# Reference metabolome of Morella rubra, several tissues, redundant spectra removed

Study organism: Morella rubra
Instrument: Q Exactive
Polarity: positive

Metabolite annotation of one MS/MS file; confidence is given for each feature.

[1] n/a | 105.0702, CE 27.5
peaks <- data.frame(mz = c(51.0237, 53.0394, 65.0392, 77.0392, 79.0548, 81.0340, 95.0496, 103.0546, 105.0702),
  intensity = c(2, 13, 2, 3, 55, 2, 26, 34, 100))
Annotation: Ion formula C8H9+; adduct and structure open.
Assigned peaks: 53.0394 C4H5+ loss of C4H4 | 77.0392 C6H5+ loss of C2H4 | 79.0548 C6H7+ loss of C2H2 | 105.0702 C8H9+ precursor

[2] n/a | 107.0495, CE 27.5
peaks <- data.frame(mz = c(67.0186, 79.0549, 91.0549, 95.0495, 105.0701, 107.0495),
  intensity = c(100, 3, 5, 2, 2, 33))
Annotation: No annotation.

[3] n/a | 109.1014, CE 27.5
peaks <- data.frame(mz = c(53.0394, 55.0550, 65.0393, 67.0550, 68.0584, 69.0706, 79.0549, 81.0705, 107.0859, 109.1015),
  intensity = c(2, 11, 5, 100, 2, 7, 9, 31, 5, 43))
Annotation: Ion formula C8H13+; adduct and structure open.
Assigned peaks: 55.0550 C4H7+ loss of C4H6 | 65.0393 C5H5+ loss of C3H8 | 67.0550 C5H7+ loss of C3H6 | 69.0706 C5H9+ loss of C3H4 | 79.0549 C6H7+ loss of C2H6 | 81.0705 C6H9+ loss of C2H4 | 109.1015 C8H13+ precursor

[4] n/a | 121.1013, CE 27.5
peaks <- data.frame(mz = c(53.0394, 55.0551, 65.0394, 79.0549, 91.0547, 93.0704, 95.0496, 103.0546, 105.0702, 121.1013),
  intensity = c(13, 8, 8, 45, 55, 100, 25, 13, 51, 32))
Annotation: Ion formula C9H13+; adduct and structure open. Likely class: Benzene and substituted derivatives.
Assigned peaks: 53.0394 C4H5+ loss of C5H8 | 55.0551 C4H7+ loss of C5H6 | 65.0394 C5H5+ loss of C4H8 | 79.0549 C6H7+ loss of C3H6 | 91.0547 C7H7+ loss of C2H6 | 93.0704 C7H9+ loss of C2H4 | 105.0702 C8H9+ loss of CH4 | 121.1013 C9H13+ precursor

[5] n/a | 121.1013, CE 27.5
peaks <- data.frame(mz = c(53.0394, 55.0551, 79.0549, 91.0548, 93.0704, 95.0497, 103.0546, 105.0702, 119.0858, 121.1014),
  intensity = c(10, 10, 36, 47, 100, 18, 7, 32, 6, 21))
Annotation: Ion formula C9H13+; adduct and structure open.
Assigned peaks: 53.0394 C4H5+ loss of C5H8 | 55.0551 C4H7+ loss of C5H6 | 79.0549 C6H7+ loss of C3H6 | 91.0548 C7H7+ loss of C2H6 | 93.0704 C7H9+ loss of C2H4 | 105.0702 C8H9+ loss of CH4 | 121.1014 C9H13+ precursor
Possible structures for C9H14O [M+H-H2O]+ (probability): cyclonona-2,6-dien-1-ol, OC1C=CCCC=CCC1 6% | nona-3,5,7-trien-2-ol, CC=CC=CC=CC(C)O 3% | something else 91%

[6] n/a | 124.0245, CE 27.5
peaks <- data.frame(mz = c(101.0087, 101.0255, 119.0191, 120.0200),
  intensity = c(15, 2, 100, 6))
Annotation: Unknown.

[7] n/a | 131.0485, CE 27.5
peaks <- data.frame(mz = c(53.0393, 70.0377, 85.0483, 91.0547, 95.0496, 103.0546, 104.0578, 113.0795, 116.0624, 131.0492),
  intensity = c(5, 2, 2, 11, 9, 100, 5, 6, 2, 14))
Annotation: Ion formula C9H7O+; adduct and structure open.
Assigned peaks: 103.0546 C8H7+ loss of CO | 131.0492 C9H7O+ precursor
Possible structures for C9H8O2 [M+H-H2O]+ (probability): Cinnamic acid, O=C(O)C=Cc1ccccc1 30% | something else 70%

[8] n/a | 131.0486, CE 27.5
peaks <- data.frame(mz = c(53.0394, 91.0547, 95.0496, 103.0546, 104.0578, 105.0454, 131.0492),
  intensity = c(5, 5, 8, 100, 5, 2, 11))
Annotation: Ion formula C9H7O+; adduct and structure open.
Assigned peaks: 103.0546 C8H7+ loss of CO | 131.0492 C9H7O+ precursor
Possible structures for C9H8O2 [M+H-H2O]+ (probability): Cinnamic acid, O=C(O)C=Cc1ccccc1 30% | something else 70%

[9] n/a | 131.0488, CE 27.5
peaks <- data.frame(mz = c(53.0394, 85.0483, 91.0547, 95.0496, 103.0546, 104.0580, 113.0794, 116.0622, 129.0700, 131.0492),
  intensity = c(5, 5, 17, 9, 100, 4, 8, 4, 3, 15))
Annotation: Ion formula C9H7O+; adduct and structure open.
Assigned peaks: 103.0546 C8H7+ loss of CO | 131.0492 C9H7O+ precursor
Possible structures for C9H8O2 [M+H-H2O]+ (probability): Cinnamic acid, O=C(O)C=Cc1ccccc1 30% | something else 70%

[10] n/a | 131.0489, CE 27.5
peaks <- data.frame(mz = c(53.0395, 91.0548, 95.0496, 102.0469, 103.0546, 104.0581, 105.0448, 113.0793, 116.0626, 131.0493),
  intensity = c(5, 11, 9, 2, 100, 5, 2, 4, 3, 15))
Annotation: Ion formula C9H7O+; adduct and structure open.
Assigned peaks: 103.0546 C8H7+ loss of CO | 131.0493 C9H7O+ precursor
Possible structures for C9H8O2 [M+H-H2O]+ (probability): Cinnamic acid, O=C(O)C=Cc1ccccc1 30% | something else 70%

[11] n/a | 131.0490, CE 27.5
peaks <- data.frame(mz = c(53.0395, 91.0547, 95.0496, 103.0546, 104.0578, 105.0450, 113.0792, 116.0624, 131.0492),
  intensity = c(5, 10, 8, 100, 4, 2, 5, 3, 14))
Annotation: Ion formula C9H7O+; adduct and structure open.
Assigned peaks: 103.0546 C8H7+ loss of CO | 131.0492 C9H7O+ precursor
Possible structures for C9H8O2 [M+H-H2O]+ (probability): Cinnamic acid, O=C(O)C=Cc1ccccc1 30% | something else 70%

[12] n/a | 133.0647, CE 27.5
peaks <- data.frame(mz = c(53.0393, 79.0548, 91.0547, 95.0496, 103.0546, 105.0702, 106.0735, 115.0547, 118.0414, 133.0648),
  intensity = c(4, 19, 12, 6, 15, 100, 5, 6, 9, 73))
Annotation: C9H9O+; most likely C9H8O as [M+H]+. No structure assigned.
Assigned peaks: 79.0548 C6H7+ loss of C3H2O | 91.0547 C7H7+ loss of C2H2O | 95.0496 C6H7O+ loss of C3H2 | 103.0546 C8H7+ loss of CH2O | 105.0702 C8H9+ loss of CO | 115.0547 C9H7+ loss of H2O | 133.0648 C9H9O+ precursor
Possible structures for C9H8O [M+H]+ (probability): 6-methyl-1-benzofuran, Cc1ccc2ccoc2c1 4% | 4-Methylbenzofuran, Cc1cccc2occc12 3% | 5-methyl-1-benzofuran, Cc1ccc2occc2c1 3% | something else 90%

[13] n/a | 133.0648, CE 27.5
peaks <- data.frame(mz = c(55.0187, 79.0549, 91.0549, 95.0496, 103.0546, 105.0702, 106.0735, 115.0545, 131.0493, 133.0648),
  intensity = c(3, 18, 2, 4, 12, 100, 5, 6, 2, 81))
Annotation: C9H9O+; most likely C9H8O as [M+H]+. No structure assigned.
Assigned peaks: 79.0549 C6H7+ loss of C3H2O | 103.0546 C8H7+ loss of CH2O | 105.0702 C8H9+ loss of CO | 115.0545 C9H7+ loss of H2O | 133.0648 C9H9O+ precursor
Possible structures for C9H8O [M+H]+ (probability): 6-methyl-1-benzofuran, Cc1ccc2ccoc2c1 4% | 4-Methylbenzofuran, Cc1cccc2occc12 3% | 5-methyl-1-benzofuran, Cc1ccc2occc2c1 3% | something else 90%

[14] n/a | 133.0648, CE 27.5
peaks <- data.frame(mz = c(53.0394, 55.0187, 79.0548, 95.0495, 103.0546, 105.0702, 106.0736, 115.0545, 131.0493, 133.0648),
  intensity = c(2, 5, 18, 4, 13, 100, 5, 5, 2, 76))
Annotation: C9H9O+; most likely C9H8O as [M+H]+. No structure assigned.
Assigned peaks: 55.0187 C3H3O+ loss of C6H6 | 79.0548 C6H7+ loss of C3H2O | 103.0546 C8H7+ loss of CH2O | 105.0702 C8H9+ loss of CO | 115.0545 C9H7+ loss of H2O | 133.0648 C9H9O+ precursor
Possible structures for C9H8O [M+H]+ (probability): 6-methyl-1-benzofuran, Cc1ccc2ccoc2c1 4% | 4-Methylbenzofuran, Cc1cccc2occc12 3% | 5-methyl-1-benzofuran, Cc1ccc2occc2c1 3% | something else 90%

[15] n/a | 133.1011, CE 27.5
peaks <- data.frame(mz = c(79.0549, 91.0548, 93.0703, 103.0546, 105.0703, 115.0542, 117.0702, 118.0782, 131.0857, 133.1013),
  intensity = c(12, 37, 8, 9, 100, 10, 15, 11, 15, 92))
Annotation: Ion formula C10H13+; adduct and structure open. Likely class: Benzene and substituted derivatives.
Assigned peaks: 79.0549 C6H7+ loss of C4H6 | 91.0548 C7H7+ loss of C3H6 | 93.0703 C7H9+ loss of C3H4 | 103.0546 C8H7+ loss of C2H6 | 105.0703 C8H9+ loss of C2H4 | 117.0702 C9H9+ loss of CH4 | 118.0782 C9H10+• | 133.1013 C10H13+ precursor

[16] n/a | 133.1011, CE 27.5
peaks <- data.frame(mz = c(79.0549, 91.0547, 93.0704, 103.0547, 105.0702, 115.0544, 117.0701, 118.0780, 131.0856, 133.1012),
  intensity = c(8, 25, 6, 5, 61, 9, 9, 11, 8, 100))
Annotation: Ion formula C10H13+; adduct and structure open. Likely class: Benzene and substituted derivatives.
Assigned peaks: 79.0549 C6H7+ loss of C4H6 | 91.0547 C7H7+ loss of C3H6 | 93.0704 C7H9+ loss of C3H4 | 103.0547 C8H7+ loss of C2H6 | 105.0702 C8H9+ loss of C2H4 | 117.0701 C9H9+ loss of CH4 | 118.0780 C9H10+• | 133.1012 C10H13+ precursor

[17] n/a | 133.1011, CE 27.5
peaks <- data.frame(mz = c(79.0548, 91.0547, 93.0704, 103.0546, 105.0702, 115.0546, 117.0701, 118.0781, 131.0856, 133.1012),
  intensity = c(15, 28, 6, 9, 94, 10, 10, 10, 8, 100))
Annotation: Ion formula C10H13+; adduct and structure open. Likely class: Benzene and substituted derivatives.
Assigned peaks: 79.0548 C6H7+ loss of C4H6 | 91.0547 C7H7+ loss of C3H6 | 93.0704 C7H9+ loss of C3H4 | 103.0546 C8H7+ loss of C2H6 | 105.0702 C8H9+ loss of C2H4 | 117.0701 C9H9+ loss of CH4 | 118.0781 C9H10+• | 133.1012 C10H13+ precursor

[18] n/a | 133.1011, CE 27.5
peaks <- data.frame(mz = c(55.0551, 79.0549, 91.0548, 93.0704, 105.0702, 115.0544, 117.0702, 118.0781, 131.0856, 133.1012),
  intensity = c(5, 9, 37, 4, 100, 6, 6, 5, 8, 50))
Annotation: Ion formula C10H13+; adduct and structure open. Likely class: Benzene and substituted derivatives.
Assigned peaks: 55.0551 C4H7+ loss of C6H6 | 79.0549 C6H7+ loss of C4H6 | 91.0548 C7H7+ loss of C3H6 | 93.0704 C7H9+ loss of C3H4 | 105.0702 C8H9+ loss of C2H4 | 117.0702 C9H9+ loss of CH4 | 133.1012 C10H13+ precursor

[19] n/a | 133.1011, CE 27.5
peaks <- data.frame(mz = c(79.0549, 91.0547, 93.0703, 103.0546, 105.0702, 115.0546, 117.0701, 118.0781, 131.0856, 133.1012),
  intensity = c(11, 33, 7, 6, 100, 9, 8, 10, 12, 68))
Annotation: Ion formula C10H13+; adduct and structure open. Likely class: Benzene and substituted derivatives.
Assigned peaks: 79.0549 C6H7+ loss of C4H6 | 91.0547 C7H7+ loss of C3H6 | 93.0703 C7H9+ loss of C3H4 | 103.0546 C8H7+ loss of C2H6 | 105.0702 C8H9+ loss of C2H4 | 117.0701 C9H9+ loss of CH4 | 118.0781 C9H10+• | 133.1012 C10H13+ precursor

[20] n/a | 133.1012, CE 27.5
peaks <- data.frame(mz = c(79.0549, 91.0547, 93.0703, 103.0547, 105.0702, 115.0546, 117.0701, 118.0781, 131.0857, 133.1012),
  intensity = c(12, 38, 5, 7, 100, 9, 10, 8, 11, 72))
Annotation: Ion formula C10H13+; adduct and structure open. Likely class: Benzene and substituted derivatives.
Assigned peaks: 79.0549 C6H7+ loss of C4H6 | 91.0547 C7H7+ loss of C3H6 | 93.0703 C7H9+ loss of C3H4 | 103.0547 C8H7+ loss of C2H6 | 105.0702 C8H9+ loss of C2H4 | 117.0701 C9H9+ loss of CH4 | 133.1012 C10H13+ precursor

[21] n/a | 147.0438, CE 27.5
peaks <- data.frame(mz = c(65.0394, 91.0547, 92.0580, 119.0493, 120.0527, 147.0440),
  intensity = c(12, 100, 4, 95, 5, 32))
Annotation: Ion formula C9H7O2+; adduct and structure open.
Assigned peaks: 65.0394 C5H5+ loss of C4H2O2 | 91.0547 C7H7+ loss of C2O2 | 119.0493 C8H7O+ loss of CO | 147.0440 C9H7O2+ precursor

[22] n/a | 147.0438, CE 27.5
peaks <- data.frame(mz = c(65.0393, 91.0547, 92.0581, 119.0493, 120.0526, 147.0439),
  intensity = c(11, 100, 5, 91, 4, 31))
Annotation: Ion formula C9H7O2+; adduct and structure open.
Assigned peaks: 65.0393 C5H5+ loss of C4H2O2 | 91.0547 C7H7+ loss of C2O2 | 119.0493 C8H7O+ loss of CO | 147.0439 C9H7O2+ precursor

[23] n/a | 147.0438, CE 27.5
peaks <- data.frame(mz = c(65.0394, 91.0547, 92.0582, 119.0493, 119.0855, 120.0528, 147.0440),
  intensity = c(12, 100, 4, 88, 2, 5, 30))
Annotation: Ion formula C9H7O2+; adduct and structure open.
Assigned peaks: 65.0394 C5H5+ loss of C4H2O2 | 91.0547 C7H7+ loss of C2O2 | 119.0493 C8H7O+ loss of CO | 147.0440 C9H7O2+ precursor

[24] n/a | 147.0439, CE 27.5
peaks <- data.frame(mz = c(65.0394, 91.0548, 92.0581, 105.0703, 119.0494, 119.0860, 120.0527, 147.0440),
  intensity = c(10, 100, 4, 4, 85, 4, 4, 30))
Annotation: Ion formula C9H7O2+; adduct and structure open.
Assigned peaks: 65.0394 C5H5+ loss of C4H2O2 | 91.0548 C7H7+ loss of C2O2 | 119.0494 C8H7O+ loss of CO | 147.0440 C9H7O2+ precursor

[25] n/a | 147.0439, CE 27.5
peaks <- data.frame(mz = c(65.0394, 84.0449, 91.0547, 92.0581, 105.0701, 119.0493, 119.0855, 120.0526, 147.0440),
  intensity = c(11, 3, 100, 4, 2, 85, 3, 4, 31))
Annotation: Ion formula C9H7O2+; adduct and structure open.
Assigned peaks: 65.0394 C5H5+ loss of C4H2O2 | 91.0547 C7H7+ loss of C2O2 | 119.0493 C8H7O+ loss of CO | 147.0440 C9H7O2+ precursor

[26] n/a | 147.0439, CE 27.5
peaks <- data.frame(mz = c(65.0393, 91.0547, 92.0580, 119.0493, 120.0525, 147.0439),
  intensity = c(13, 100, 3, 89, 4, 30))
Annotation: Ion formula C9H7O2+; adduct and structure open.
Assigned peaks: 65.0393 C5H5+ loss of C4H2O2 | 91.0547 C7H7+ loss of C2O2 | 119.0493 C8H7O+ loss of CO | 147.0439 C9H7O2+ precursor

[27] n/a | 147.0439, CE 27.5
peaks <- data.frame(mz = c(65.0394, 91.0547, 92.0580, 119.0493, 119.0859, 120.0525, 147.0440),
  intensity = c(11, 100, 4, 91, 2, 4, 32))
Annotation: Ion formula C9H7O2+; adduct and structure open.
Assigned peaks: 65.0394 C5H5+ loss of C4H2O2 | 91.0547 C7H7+ loss of C2O2 | 119.0493 C8H7O+ loss of CO | 147.0440 C9H7O2+ precursor

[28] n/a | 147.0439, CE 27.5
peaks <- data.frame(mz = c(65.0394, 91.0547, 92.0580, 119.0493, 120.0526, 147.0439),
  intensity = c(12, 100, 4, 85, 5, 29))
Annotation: Ion formula C9H7O2+; adduct and structure open.
Assigned peaks: 65.0394 C5H5+ loss of C4H2O2 | 91.0547 C7H7+ loss of C2O2 | 119.0493 C8H7O+ loss of CO | 147.0439 C9H7O2+ precursor

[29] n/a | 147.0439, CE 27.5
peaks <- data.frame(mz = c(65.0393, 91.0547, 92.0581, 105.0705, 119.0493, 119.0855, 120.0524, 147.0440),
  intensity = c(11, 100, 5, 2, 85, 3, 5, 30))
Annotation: Ion formula C9H7O2+; adduct and structure open.
Assigned peaks: 65.0393 C5H5+ loss of C4H2O2 | 91.0547 C7H7+ loss of C2O2 | 119.0493 C8H7O+ loss of CO | 147.0440 C9H7O2+ precursor

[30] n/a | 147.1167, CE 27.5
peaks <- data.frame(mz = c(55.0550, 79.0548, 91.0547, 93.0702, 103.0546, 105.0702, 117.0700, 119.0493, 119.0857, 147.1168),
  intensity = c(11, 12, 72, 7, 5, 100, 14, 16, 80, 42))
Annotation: Ion formula C11H15+; adduct and structure open.
Assigned peaks: 55.0550 C4H7+ loss of C7H8 | 79.0548 C6H7+ loss of C5H8 | 91.0547 C7H7+ loss of C4H8 | 93.0702 C7H9+ loss of C4H6 | 103.0546 C8H7+ loss of C3H8 | 105.0702 C8H9+ loss of C3H6 | 117.0700 C9H9+ loss of C2H6 | 119.0857 C9H11+ loss of C2H4 | 147.1168 C11H15+ precursor

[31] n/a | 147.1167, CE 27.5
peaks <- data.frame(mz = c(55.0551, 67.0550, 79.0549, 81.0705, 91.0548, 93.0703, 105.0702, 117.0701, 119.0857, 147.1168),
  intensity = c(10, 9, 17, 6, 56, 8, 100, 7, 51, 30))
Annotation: Ion formula C11H15+; adduct and structure open.
Assigned peaks: 55.0551 C4H7+ loss of C7H8 | 67.0550 C5H7+ loss of C6H8 | 79.0549 C6H7+ loss of C5H8 | 81.0705 C6H9+ loss of C5H6 | 91.0548 C7H7+ loss of C4H8 | 93.0703 C7H9+ loss of C4H6 | 105.0702 C8H9+ loss of C3H6 | 117.0701 C9H9+ loss of C2H6 | 119.0857 C9H11+ loss of C2H4 | 147.1168 C11H15+ precursor

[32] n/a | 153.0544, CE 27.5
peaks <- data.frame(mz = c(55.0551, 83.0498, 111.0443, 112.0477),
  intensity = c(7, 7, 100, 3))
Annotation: Ion formula C8H9O3+; adduct and structure open.
Assigned peaks: 55.0551 C4H7+ loss of C4H2O3 | 83.0498 C5H7O+ loss of C3H2O2 | 111.0443 C6H7O2+ loss of C2H2O
Possible structures for C8H10O4 [M+H-H2O]+ (probability): 5-hydroxy-3-methyl-5-(2-oxopropyl)furan-2-one, CC(=O)CC1(O)C=C(C)C(=O)O1 6% | 2,5-Bis(hydroxymethyl)furan monoacetate, CC(=O)OCc1ccc(CO)o1 4% | something else 90%

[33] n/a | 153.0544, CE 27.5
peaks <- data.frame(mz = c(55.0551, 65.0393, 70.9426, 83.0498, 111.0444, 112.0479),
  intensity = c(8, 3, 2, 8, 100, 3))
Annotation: Ion formula C8H9O3+; adduct and structure open.
Assigned peaks: 55.0551 C4H7+ loss of C4H2O3 | 83.0498 C5H7O+ loss of C3H2O2 | 111.0444 C6H7O2+ loss of C2H2O
Possible structures for C8H10O4 [M+H-H2O]+ (probability): 5-hydroxy-3-methyl-5-(2-oxopropyl)furan-2-one, CC(=O)CC1(O)C=C(C)C(=O)O1 6% | 2,5-Bis(hydroxymethyl)furan monoacetate, CC(=O)OCc1ccc(CO)o1 4% | something else 90%

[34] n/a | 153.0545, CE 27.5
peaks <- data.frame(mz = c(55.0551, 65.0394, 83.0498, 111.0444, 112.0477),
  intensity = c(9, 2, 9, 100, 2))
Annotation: Ion formula C8H9O3+; adduct and structure open.
Assigned peaks: 55.0551 C4H7+ loss of C4H2O3 | 83.0498 C5H7O+ loss of C3H2O2 | 111.0444 C6H7O2+ loss of C2H2O
Possible structures for C8H10O4 [M+H-H2O]+ (probability): 5-hydroxy-3-methyl-5-(2-oxopropyl)furan-2-one, CC(=O)CC1(O)C=C(C)C(=O)O1 6% | 2,5-Bis(hydroxymethyl)furan monoacetate, CC(=O)OCc1ccc(CO)o1 4% | something else 90%

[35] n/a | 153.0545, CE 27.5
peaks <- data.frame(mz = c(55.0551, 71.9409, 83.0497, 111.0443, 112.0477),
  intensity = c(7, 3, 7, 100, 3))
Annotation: Ion formula C8H9O3+; adduct and structure open.
Assigned peaks: 55.0551 C4H7+ loss of C4H2O3 | 83.0497 C5H7O+ loss of C3H2O2 | 111.0443 C6H7O2+ loss of C2H2O
Possible structures for C8H10O4 [M+H-H2O]+ (probability): 5-hydroxy-3-methyl-5-(2-oxopropyl)furan-2-one, CC(=O)CC1(O)C=C(C)C(=O)O1 6% | 2,5-Bis(hydroxymethyl)furan monoacetate, CC(=O)OCc1ccc(CO)o1 4% | something else 90%

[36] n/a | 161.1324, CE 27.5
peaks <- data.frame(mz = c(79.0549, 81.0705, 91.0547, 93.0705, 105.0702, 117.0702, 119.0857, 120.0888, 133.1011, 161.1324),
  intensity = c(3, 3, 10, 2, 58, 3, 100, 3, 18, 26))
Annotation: Ion formula C12H17+; adduct and structure open.
Assigned peaks: 91.0547 C7H7+ loss of C5H10 | 105.0702 C8H9+ loss of C4H8 | 119.0857 C9H11+ loss of C3H6 | 133.1011 C10H13+ loss of C2H4 | 161.1324 C12H17+ precursor

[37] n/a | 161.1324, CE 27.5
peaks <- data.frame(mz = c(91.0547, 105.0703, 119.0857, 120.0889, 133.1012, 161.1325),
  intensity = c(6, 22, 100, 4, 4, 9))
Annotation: Ion formula C12H17+; adduct and structure open.
Assigned peaks: 91.0547 C7H7+ loss of C5H10 | 105.0703 C8H9+ loss of C4H8 | 119.0857 C9H11+ loss of C3H6 | 133.1012 C10H13+ loss of C2H4 | 161.1325 C12H17+ precursor

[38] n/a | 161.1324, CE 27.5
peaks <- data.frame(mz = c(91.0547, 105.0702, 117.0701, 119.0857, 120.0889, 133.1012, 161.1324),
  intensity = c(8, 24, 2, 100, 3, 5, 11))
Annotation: Ion formula C12H17+; adduct and structure open.
Assigned peaks: 91.0547 C7H7+ loss of C5H10 | 105.0702 C8H9+ loss of C4H8 | 119.0857 C9H11+ loss of C3H6 | 133.1012 C10H13+ loss of C2H4 | 161.1324 C12H17+ precursor
